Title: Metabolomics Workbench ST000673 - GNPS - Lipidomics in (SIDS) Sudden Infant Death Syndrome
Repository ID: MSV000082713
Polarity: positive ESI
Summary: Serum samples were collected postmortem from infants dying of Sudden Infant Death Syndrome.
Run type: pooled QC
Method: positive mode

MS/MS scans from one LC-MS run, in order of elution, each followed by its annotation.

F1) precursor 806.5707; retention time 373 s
86.0986	1
125.0006	2	C2H6O4P+
184.0727	22	C5H15NO4P+
184.8576	1
184.9620	1
185.1679	1
496.3395	1	C24H51NO7P+
550.3279	1
803.9883	4
806.5640	100	C46H81NO8P+ (precursor)
Interpretation: phosphatidylcholine; PC 38:6; C46H80NO8P; [M+H]+.

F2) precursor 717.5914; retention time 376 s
86.0978	3
124.9998	7	C2H6O4P+
184.0723	91
699.5773	12	C40H80N2O5P+ (loss of H2O)
715.2919	4
717.5864	100	C40H82N2O6P+ (precursor)
Interpretation: [M+H]+ of SM 35:1;O2, C40H81N2O6P (rule-based lipid annotation).

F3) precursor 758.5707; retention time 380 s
86.0984	2
125.0003	4	C2H6O4P+
184.0729	29	C5H15NO4P+
184.8582	3
184.9693	1
185.0646	3
185.1685	2
496.3398	3	C24H51NO7P+
502.3283	1
756.1450	6
758.5653	100	C42H81NO8P+ (precursor)
Interpretation: [M+H]+ of PC 34:2, C42H80NO8P (rule-based lipid annotation).

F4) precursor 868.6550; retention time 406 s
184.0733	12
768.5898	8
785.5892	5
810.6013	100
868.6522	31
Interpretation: Unassigned.

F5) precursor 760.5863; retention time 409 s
86.0980	2
124.9998	4	C2H6O4P+
184.0724	30	C5H15NO4P+
184.8571	2
184.9622	2
185.0654	2
185.1680	2
496.3390	2	C24H51NO7P+
758.1529	6
760.5803	100	C42H83NO8P+ (precursor)
Interpretation: PC 34:1, C42H82NO8P, [M+H]+; phosphatidylcholine by its class-specific fragments.

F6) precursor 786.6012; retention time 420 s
86.0985	1
125.0003	3	C2H6O4P+
184.0727	28	C5H15NO4P+
184.8571	2
184.9625	2
185.0672	1
185.1684	2
502.3301	1
524.3694	2	C26H55NO7P+
784.0833	6
786.5965	100	C44H85NO8P+ (precursor)
Interpretation: Level 3: PC 36:2 | C44H84NO8P | [M+H]+.

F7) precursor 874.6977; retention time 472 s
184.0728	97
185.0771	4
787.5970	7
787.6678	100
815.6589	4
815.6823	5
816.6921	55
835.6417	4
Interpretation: Unknown.

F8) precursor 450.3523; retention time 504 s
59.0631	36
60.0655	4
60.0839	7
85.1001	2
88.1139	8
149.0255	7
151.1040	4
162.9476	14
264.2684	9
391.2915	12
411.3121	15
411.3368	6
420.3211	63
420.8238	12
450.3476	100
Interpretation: No confident match or formula.

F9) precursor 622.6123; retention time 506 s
252.2686	6	C17H34N+
264.2684	52	C18H34N+
282.2791	10	C18H36NO+
574.5903	4	C39H76NO+ (loss of CH4O2)
586.5911	17	C40H76NO+ (loss of 2 H2O)
604.6007	100	C40H78NO2+ (loss of H2O)
622.6116	29	C40H80NO3+ (precursor)
Interpretation: ceramide; Cer 18:1;O2/22:0; C40H79NO3; [M+H]+.

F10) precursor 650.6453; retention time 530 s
252.2682	4
264.2687	38	C18H34N+
278.2840	5	C19H36N+
282.2789	7	C18H36NO+
602.6199	4
614.6227	12	C42H80NO+ (loss of 2 H2O)
632.6325	100	C42H82NO2+ (loss of H2O)
650.6441	27	C42H84NO3+ (precursor)
Interpretation: [M+H]+ of Cer 18:1;O2/24:0, C42H83NO3 (rule-based lipid annotation).

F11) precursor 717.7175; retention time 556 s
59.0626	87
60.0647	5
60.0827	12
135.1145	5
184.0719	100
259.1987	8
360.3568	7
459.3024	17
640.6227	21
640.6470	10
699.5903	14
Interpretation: No confident match or formula.
